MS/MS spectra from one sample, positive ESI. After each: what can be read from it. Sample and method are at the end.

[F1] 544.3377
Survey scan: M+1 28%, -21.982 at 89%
MAJOR: [86.0970 [C5H12N+]; 104.1073 [C5H14NO+]; 146.9817 [C2H5NaO4P+]; 214.1564; 485.2635 [C23H43NaO7P+ loss of C3H9N]; 544.3369 [C26H52NNaO7P+ precursor]]
MINOR: [339.2896 [C21H39O3+]]
Call: Lipid LPC 18:1 (C26H52NO7P, [M+Na]+), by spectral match. The chain is known only by its carbons and double bonds. Belongs to lysophosphatidylcholine. It comes off at 10.1 min. Collision energy 40.

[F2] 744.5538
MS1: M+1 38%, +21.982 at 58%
MAJOR: [86.0969 [C5H12N+]; 125.0000 [C2H6O4P+]; 146.9818; 184.0734 [C5H15NO4P+]; 621.4849 [C34H70O7P+]]
Call: Likely formula C41H78NO8P ([M+H]+, ion C41H79NO8P+). Class: Glycerophospholipids. It comes off at 10.1 min. Collision energy 40.

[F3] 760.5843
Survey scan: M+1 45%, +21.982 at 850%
MAJOR: [86.0969 [C5H12N+]; 124.9999 [C2H6O4P+]; 184.0732 [C5H15NO4P+]]
MINOR: [60.0815 [C3H10N+]]
Call: Lipid: PC 34:1 (C42H82NO8P, [M+H]+). Sum composition; the individual chains are not resolved. It comes off at 10.1 min. Collision energy 40.

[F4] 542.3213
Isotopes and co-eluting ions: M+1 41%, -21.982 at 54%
MAJOR: [86.0969 [C5H12N+]; 104.1073 [C5H14NO+]; 146.9817 [C2H5NaO4P+]; 483.2482 [C23H41NaO7P+ loss of C3H9N]; 542.3200 [C26H50NNaO7P+ precursor]]
MINOR: [67.0549 [C5H7+]; 81.0704 [C6H9+]; 300.9701]
Call: Likely formula C26H50NO7P ([M+Na]+, ion C26H50NNaO7P+). Class: Glycerophospholipids. It comes off at 10.1 min. Collision energy 40.

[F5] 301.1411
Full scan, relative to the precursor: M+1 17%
MAJOR: [301.1408 [C16H22NaO4+ precursor]]
MINOR: [95.0860 [C7H11+]; 245.0784 [C12H14NaO4+ loss of C4H8]; 283.2826]
Call: Composition C16H22NaO4+; not identified further. It comes off at 10.1 min. Collision energy 40.

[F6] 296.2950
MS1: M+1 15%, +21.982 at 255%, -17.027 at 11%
MAJOR: [57.0706 [C4H9+]; 69.0705 [C5H9+]; 83.0861 [C6H11+]; 95.0859 [C7H11+]; 97.1016 [C7H13+]; 279.2680 [C19H35O+ loss of NH3]; 283.0302; 296.2947 [C19H38NO+ precursor]]
MINOR: [55.0550 [C4H7+]; 71.0861 [C5H11+]; 81.0705 [C6H9+]; 109.1014 [C8H13+]; 135.1170 [C10H15+]; 261.2569]
Call: Composition C19H38NO+; not identified further. Class: Fatty Acyls. It comes off at 10.1 min. Collision energy 40.

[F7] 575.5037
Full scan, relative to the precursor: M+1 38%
MAJOR: [57.0706 [C4H9+]; 67.0549 [C5H7+]; 71.0862 [C5H11+]; 81.0704 [C6H9+]; 95.0859 [C7H11+]; 109.1014 [C8H13+]; 575.5025 [C37H67O4+ precursor]]
MINOR: [55.0549 [C4H7+]; 69.0705 [C5H9+]; 79.0548 [C6H7+]; 83.0860 [C6H11+]; 85.1017 [C6H13+]; 93.0702 [C7H9+]; 123.1169 [C9H15+]]
Call: Composition C37H67O4+; not identified further. Class: Glycerolipids. It comes off at 10.2 min. Collision energy 40.

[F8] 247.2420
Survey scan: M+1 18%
MAJOR: [67.0549 [C5H7+]; 79.0549 [C6H7+]; 81.0704 [C6H9+]; 93.0704 [C7H9+]; 95.0860 [C7H11+]; 107.0859 [C8H11+]; 121.1014 [C9H13+]; 135.1169 [C10H15+]; 149.1326 [C11H17+ loss of C7H14]; 247.2421 [C18H31+ precursor]]
MINOR: [69.0706 [C5H9+]; 109.1015 [C8H13+]; 163.1482 [C12H19+ loss of C6H12]; 214.2203]
Call: Composition C18H31+; not identified further. It comes off at 10.2 min. Collision energy 40.

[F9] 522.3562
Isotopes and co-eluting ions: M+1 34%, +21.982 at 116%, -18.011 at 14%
MAJOR: [60.0815 [C3H10N+]; 86.0970 [C5H12N+]; 104.1074 [C5H14NO+]; 125.0000 [C2H6O4P+]; 184.0736 [C5H15NO4P+]; 455.1689; 522.3529 [C26H53NO7P+ precursor]]
MINOR: [90.9771; 325.2092; 504.3465 [C26H51NO6P+ loss of H2O]]
Call: Lipid: LPC 18:1 (C26H52NO7P, [M+H]+). Double-bond position and branching are not determined. It comes off at 10.2 min. Collision energy 40.

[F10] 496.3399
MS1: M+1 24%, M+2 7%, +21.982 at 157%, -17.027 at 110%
MAJOR: [86.0969 [C5H12N+]; 104.1073 [C5H14NO+]; 124.9999 [C2H6O4P+]; 184.0734 [C5H15NO4P+]; 496.3386 [C24H51NO7P+ precursor]]
MINOR: [60.0815 [C3H10N+]; 478.3294 [C24H49NO6P+ loss of H2O]]
Call: [M+H]+ of LPC 16:0, C24H50NO7P (rule-based lipid annotation). It comes off at 10.2 min. Collision energy 40.

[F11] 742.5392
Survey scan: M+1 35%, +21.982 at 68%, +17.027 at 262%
MAJOR: [67.0550 [C5H7+]; 69.0706 [C5H9+]; 81.0705 [C6H9+]; 93.0703 [C7H9+]; 95.0859 [C7H11+]; 184.0740 [C5H15NO4P+]; 300.9661; 601.5195 [C39H69O4+]; 602.5183 [C38H68NO4+]]
MINOR: [55.0549 [C4H7+]; 79.0548 [C6H7+]; 83.0861 [C6H11+]; 109.1014 [C8H13+]; 710.6341]
Call: Composition C41H77NO8P+; not identified further. Class: Glycerophospholipids. It comes off at 10.2 min. Collision energy 40.

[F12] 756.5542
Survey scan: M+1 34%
MAJOR: [86.0969 [C5H12N+]; 125.0000 [C2H6O4P+]; 184.0734 [C5H15NO4P+]]
MINOR: [756.5467]
Call: phosphatidylcholine; PC 34:3; C42H78NO8P; [M+H]+. Sum composition; the individual chains are not resolved. It comes off at 10.2 min. Collision energy 40.

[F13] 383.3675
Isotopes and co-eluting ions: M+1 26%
MAJOR: [81.0705 [C6H9+]; 93.0703 [C7H9+]; 95.0861 [C7H11+]; 105.0702 [C8H9+]; 107.0859 [C8H11+]; 109.1015 [C8H13+]; 119.0859 [C9H11+]; 121.1017 [C9H13+]; 133.1013 [C10H13+]; 135.1169 [C10H15+]; 147.1168 [C11H15+]; 161.1324 [C12H17+]; 215.2564; 383.3684 [C28H47+ precursor]]
Call: Composition C28H47+; not identified further. Class: Steroids and steroid derivatives. It comes off at 10.2 min. Collision energy 40.

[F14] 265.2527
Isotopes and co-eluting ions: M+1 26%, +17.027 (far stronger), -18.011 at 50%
MAJOR: [55.0550 [C4H7+]; 57.0707 [C4H9+]; 67.0550 [C5H7+]; 69.0706 [C5H9+]; 81.0705 [C6H9+]; 83.0862 [C6H11+]; 95.0860 [C7H11+]; 97.1017 [C7H13+]; 109.1017 [C8H13+]; 121.1015 [C9H13+]; 135.1169 [C10H15+]; 247.2421 [C18H31+ loss of H2O]; 265.2525 [C18H33O+ precursor]]
MINOR: [93.0704 [C7H9+]]
Call: Composition C18H33O+; not identified further. Class: Fatty Acyls. It comes off at 10.2 min. Collision energy 40.

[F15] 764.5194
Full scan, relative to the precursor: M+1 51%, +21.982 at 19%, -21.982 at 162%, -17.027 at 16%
MAJOR: [55.0550 [C4H7+]; 67.0548 [C5H7+]; 81.0704 [C6H9+]; 95.0858 [C7H11+]; 120.9663; 164.0082 [C2H8NNaO4P+]; 300.9633; 623.4990; 721.4775 [C39H71NaO8P+ loss of C2H5N]; 764.5169 [C41H76NNaO8P+ precursor]]
MINOR: [69.0705 [C5H9+]; 79.0548 [C6H7+]; 83.0861 [C6H11+]; 93.0705 [C7H9+]]
Call: Composition C41H76NNaO8P+; not identified further. Class: Glycerophospholipids. It comes off at 10.2 min. Collision energy 40.

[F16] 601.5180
MAJOR: [55.0550 [C4H7+]; 67.0549 [C5H7+]; 69.0706 [C5H9+]; 79.0548 [C6H7+]; 81.0704 [C6H9+]; 83.0860 [C6H11+]; 93.0704 [C7H9+]; 95.0860 [C7H11+]; 97.1015 [C7H13+]; 107.0859 [C8H11+]; 109.1015 [C8H13+]; 121.1012 [C9H13+]; 265.2528 [C18H33O+]; 601.5201 [C39H69O4+ precursor]]
Call: Likely formula C39H70O5 ([M+H-H2O]+, ion C39H69O4+). Class: Glycerolipids. It comes off at 10.2 min. Collision energy 40.

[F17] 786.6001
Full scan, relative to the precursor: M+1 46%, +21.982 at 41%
MAJOR: [86.0970 [C5H12N+]; 125.0000 [C2H6O4P+]; 184.0734 [C5H15NO4P+]]
Call: Level 3: PC 36:2 | C44H84NO8P | [M+H]+. It comes off at 10.2 min. Collision energy 40.

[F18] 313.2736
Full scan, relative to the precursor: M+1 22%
MAJOR: [57.0706 [C4H9+]; 71.0862 [C5H11+]; 85.1017 [C6H13+]; 313.2734 [C19H37O3+ precursor]]
MINOR: [55.0550 [C4H7+]; 57.0343 [C3H5O+]; 67.0549 [C5H7+]; 69.0705 [C5H9+]; 81.0704 [C6H9+]; 83.0860 [C6H11+]; 95.0860 [C7H11+]; 109.1014 [C8H13+]; 257.2470; 299.0616]
Call: Composition C19H37O3+; not identified further. Class: Glycerolipids. Possibly formed in the source. It comes off at 10.3 min. Collision energy 40.

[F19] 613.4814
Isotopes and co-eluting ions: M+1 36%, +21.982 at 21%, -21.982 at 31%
MAJOR: [613.4817 [C39H65O5+ precursor]]
MINOR: [55.0548 [C4H7+]; 67.0549 [C5H7+]; 79.0548 [C6H7+]; 81.0704 [C6H9+]; 93.0703 [C7H9+]; 95.0860 [C7H11+]; 105.0699 [C8H9+]; 107.0862 [C8H11+]; 109.1012 [C8H13+]; 119.0856 [C9H11+]; 121.1013 [C9H13+]; 131.0851 [C10H11+]; 133.1009 [C10H13+]]
Call: Likely formula C39H64O5 ([M+H]+, ion C39H65O5+). Class: Glycerolipids. It comes off at 10.3 min. Collision energy 40.

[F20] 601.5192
MAJOR: [55.0550 [C4H7+]; 67.0549 [C5H7+]; 69.0705 [C5H9+]; 79.0548 [C6H7+]; 81.0704 [C6H9+]; 83.0861 [C6H11+]; 93.0704 [C7H9+]; 95.0859 [C7H11+]; 97.1017 [C7H13+]; 107.0858 [C8H11+]; 109.1015 [C8H13+]; 121.1012 [C9H13+]; 601.5225 [C39H69O4+ precursor]]
MINOR: [265.2528 [C18H33O+]]
Call: Likely formula C39H70O5 ([M+H-H2O]+, ion C39H69O4+). Class: Glycerolipids. It comes off at 10.3 min. Collision energy 40.

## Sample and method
Organism or sample type: Triticum aestivum
Acquired on: Thermo Q Exactive HF-X Orbitrap
Method: positive polarity, C18
Extract: 80% methanol
Material: grain
Strain: Zhoumai 22
This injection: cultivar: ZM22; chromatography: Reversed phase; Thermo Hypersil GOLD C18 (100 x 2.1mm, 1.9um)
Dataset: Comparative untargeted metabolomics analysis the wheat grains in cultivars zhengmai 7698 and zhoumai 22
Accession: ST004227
